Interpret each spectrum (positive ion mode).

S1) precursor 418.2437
- 149.096 (100.00) C10H13O+
- 201.112 (69.63) C10H17O4+
- 107.086 (44.07) C8H11+
- 129.055 (41.24) C6H9O3+
- 111.044 (38.55) C6H7O2+
- 325.030 (32.32)
- 373.186 (26.44) C18H29O8+
- 183.102 (23.95) C10H15O3+
- 101.060 (22.42) C5H9O2+
- 147.065 (21.48) C6H11O4+
- 121.101 (19.68) C9H13+
- 401.219 (19.13)
- 131.086 (19.02) C10H11+
- 123.081 (18.53) C8H11O+
- 173.081 (16.38) C8H13O4+
- 99.044 (15.55) C5H7O2+
- 181.122 (13.23) C11H17O2+
- 85.065 (12.42) C5H9O+
- 109.065 (12.08) C7H9O+
- 95.049 (10.58) C6H7O+
- 127.075 (10.57) C7H11O2+
- 153.091 (10.33) C9H13O2+
- 97.065 (10.27) C6H9O+
- 165.092 (10.19) C10H13O2+
- 113.060 (10.12) C6H9O2+
- 95.086 (10.04) C7H11+
- 167.107 (9.53) C10H15O2+
- 309.034 (9.46)
- 81.070 (9.41) C6H9+
- 93.070 (9.37) C7H9+
- 109.101 (9.09) C8H13+
- 151.112 (8.57) C10H15O+
- 137.096 (8.53) C9H13O+
- 111.081 (8.44) C7H11O+
- 119.086 (8.12) C9H11+
- 133.101 (7.78) C10H13+
Assignment: Tentative composition C20H36NO8+. Estimated probability 0.84. Observed at 8.8 min.

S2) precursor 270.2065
- 235.169 (100.00) C15H23O2+
- 217.159 (96.48) C15H21O+
- 175.148 (30.47) C13H19+
- 253.180 (26.83) C15H25O3+
- 133.101 (23.12) C10H13+
- 199.148 (18.40) C15H19+
- 121.101 (17.40) C9H13+
- 159.117 (16.87) C12H15+
- 119.086 (15.26) C9H11+
- 95.086 (12.65) C7H11+
- 179.107 (12.28)
- 126.091 (11.37)
- 173.133 (10.77) C13H17+
- 107.086 (9.80) C8H11+
- 147.117 (9.47) C11H15+
- 97.065 (8.89) C6H9O+
- 81.070 (8.72) C6H9+
- 144.102 (8.40)
- 189.164 (8.06) C14H21+
- 109.101 (7.20) C8H13+
- 121.065 (7.14) C8H9O+
- 157.101 (6.64) C12H13+
- 135.117 (6.02) C10H15+
- 161.096 (5.34)
- 109.065 (5.27) C7H9O+
- 123.080 (5.03) C8H11O+
- 105.070 (4.91) C8H9+
- 93.070 (4.84) C7H9+
- 175.113 (4.62) C12H15O+
- 177.128 (4.51) C12H17O+
- 127.075 (4.50) C7H11O2+
- 111.081 (4.26) C7H11O+
- 171.117 (3.99)
- 83.086 (3.91)
- 137.096 (3.72)
- 165.128 (3.67)
Assignment: Composition C15H28NO3+; not identified further. Estimated probability 1.00. Observed at 8.8 min.

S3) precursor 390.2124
- 173.081 (100.00) C8H13O4+
- 373.186 (85.11) C18H29O8+
- 155.070 (39.28) C8H11O3+
- 111.044 (19.38) C6H7O2+
- 129.055 (10.21) C6H9O3+
- 101.060 (6.90) C5H9O2+
- 227.128 (6.78) C12H19O4+
- 245.138 (5.65) C12H21O5+
- 83.049 (4.87) C5H7O+
- 183.102 (3.63)
- 147.065 (3.32)
Assignment: C18H32NO8+; most likely C18H28O8 as [M+NH4]+. No structure assigned. Estimated probability 1.00. Observed at 8.8 min.
Possible structures for C18H28O8 [M+NH4]+ (probability): O=C1CCCCC(=O)OCCOC(=O)CCCCC(=O)OCCCCO1 (in silico) 0.11; none of these 0.89

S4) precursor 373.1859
- 173.081 (100.00) C8H13O4+
- 155.070 (50.59) C8H11O3+
- 373.190 (28.86) C18H29O8+ precursor
- 111.044 (24.29) C6H7O2+
- 129.055 (15.93) C6H9O3+
- 101.060 (12.26) C5H9O2+
- 83.049 (10.35) C5H7O+
- 147.065 (5.78) C6H11O4+
- 227.128 (5.71) C12H19O4+
- 245.138 (4.99) C12H21O5+
- 183.102 (4.17) C10H15O3+
- 127.075 (3.42)
Assignment: Composition C18H29O8+; not identified further. Estimated probability 0.92. Possibly an in-source product of S1. Observed at 8.9 min.

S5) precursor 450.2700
- 215.128 (100.00) C11H19O4+
- 161.081 (69.63) C7H13O4+
- 111.044 (61.18) C6H7O2+
- 143.070 (58.06) C7H11O3+
- 129.055 (42.94) C6H9O3+
- 201.112 (37.74) C10H17O4+
- 101.060 (18.92) C5H9O2+
- 147.065 (18.51) C6H11O4+
- 115.075 (17.36) C6H11O2+
- 183.102 (16.83) C10H15O3+
- 361.186 (10.55) C17H29O8+
- 83.049 (8.18) C5H7O+
- 233.138 (4.60) C11H21O5+
- 97.065 (3.60)
- 329.160 (3.09)
Assignment: C21H40NO9+; most likely C21H36O9 as [M+NH4]+. No structure assigned. Estimated probability 0.98. Observed at 8.9 min.

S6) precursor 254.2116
- 254.212 (100.00) C15H28NO2+ precursor
- 208.206 (49.61) C14H26N+
- 95.086 (34.25) C7H11+
- 109.101 (25.93) C8H13+
- 121.101 (21.17) C9H13+
- 135.117 (19.45) C10H15+
- 81.070 (19.32) C6H9+
- 152.143 (19.09) C10H18N+
- 236.201 (16.98) C15H26NO+
- 191.179 (15.89) C14H23+
- 138.128 (14.20) C9H16N+
- 83.086 (11.90) C6H11+
- 93.070 (11.63) C7H9+
- 107.086 (10.78) C8H11+
- 166.159 (10.63) C11H20N+
- 97.101 (10.31) C7H13+
- 124.112 (8.75) C8H14N+
- 226.217 (8.55) C14H28NO+
- 209.190 (7.86) C14H25O+
- 218.190 (7.45) C15H24N+
- 149.133 (6.67) C11H17+
- 79.054 (6.09) C6H7+
- 123.117 (5.51) C9H15+
- 97.065 (4.92) C6H9O+
- 111.080 (4.71) C7H11O+
- 111.117 (4.70) C8H15+
- 85.101 (4.61) C6H13+
- 100.076 (4.50) C5H10NO+
- 146.105 (4.42)
- 119.086 (4.28) C9H11+
- 114.091 (4.11) C6H12NO+
- 95.049 (4.01) C6H7O+
- 110.096 (4.01) C7H12N+
- 204.147 (3.95)
- 145.101 (3.90)
- 201.164 (3.70) C15H21+
Assignment: Composition C15H28NO2+; not identified further. Estimated probability 0.99. Observed at 8.9 min.

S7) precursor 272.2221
- 254.211 (100.00) C15H28NO2+
- 208.206 (23.86) C14H26N+
- 95.086 (12.71) C7H11+
- 236.201 (12.67) C15H26NO+
- 109.101 (10.00) C8H13+
- 191.179 (8.89) C14H23+
- 135.117 (8.23) C10H15+
- 121.101 (8.20) C9H13+
- 152.143 (7.95) C10H18N+
- 81.070 (7.38) C6H9+
- 138.128 (6.10) C9H16N+
- 226.217 (4.78) C14H28NO+
- 83.086 (4.63) C6H11+
- 209.190 (4.51) C14H25O+
- 166.159 (4.39) C11H20N+
- 97.101 (3.98)
- 107.086 (3.96)
- 218.190 (3.88)
- 124.112 (3.65)
- 93.070 (3.45)
Assignment: C15H30NO3+; most likely C15H29NO3 as [M+H]+. No structure assigned. Estimated probability 0.98. Observed at 8.9 min.
Possible structures for C15H29NO3 [M+H]+ (probability): 15-amino-15-oxopentadecanoic acid, NC(=O)CCCCCCCCCCCCCC(=O)O (in silico) 0.16; none of these 0.84

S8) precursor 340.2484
- 154.123 (100.00) C9H16NO+
- 172.133 (95.61) C9H18NO2+
- 290.212 (66.75) C18H28NO2+
- 273.185 (49.00) C18H25O2+
- 255.174 (27.83) C18H23O+
- 272.201 (22.99) C18H26NO+
- 308.222 (20.45) C18H30NO3+
- 340.248 (19.09) C19H34NO4+ precursor
- 109.101 (17.61) C8H13+
- 175.112 (13.88) C12H15O+
- 161.096 (13.59) C11H13O+
- 133.101 (13.35) C10H13+
- 237.164 (13.26) C18H21+
- 147.117 (11.32) C11H15+
- 186.149 (10.65) C10H20NO2+
- 95.086 (10.47) C7H11+
- 291.195 (9.95) C18H27O3+
- 119.086 (9.92) C9H11+
- 171.117 (9.83) C13H15+
- 93.070 (9.44) C7H9+
- 145.101 (9.11) C11H13+
- 178.123 (8.67) C11H16NO+
- 227.179 (8.11) C17H23+
- 81.070 (7.72) C6H9+
- 207.138 (7.61) C13H19O2+
- 121.101 (7.34) C9H13+
- 105.070 (7.12) C8H9+
- 107.086 (7.04) C8H11+
- 135.117 (7.02) C10H15+
- 189.127 (6.99)
- 131.086 (6.90) C10H11+
- 213.164 (6.67) C16H21+
- 137.096 (6.58) C9H13O+
- 262.217 (6.19) C17H28NO+
- 192.138 (6.16) C12H18NO+
- 245.190 (5.94) C17H25O+
Assignment: C19H34NO4+; most likely C19H33NO4 as [M+H]+. No structure assigned. Estimated probability 0.90. Observed at 8.9 min.

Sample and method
Source given for the study: environmental samples
MS platform: Q Exactive
Study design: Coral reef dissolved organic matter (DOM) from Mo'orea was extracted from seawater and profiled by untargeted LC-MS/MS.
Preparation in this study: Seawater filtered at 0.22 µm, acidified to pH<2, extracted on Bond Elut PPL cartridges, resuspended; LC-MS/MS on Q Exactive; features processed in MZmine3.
Setting: coral reef, Mo'orea
Method: Q Exactive LC-MS/MS, PPL extract
Material: seawater DOM (PPL extract)
Data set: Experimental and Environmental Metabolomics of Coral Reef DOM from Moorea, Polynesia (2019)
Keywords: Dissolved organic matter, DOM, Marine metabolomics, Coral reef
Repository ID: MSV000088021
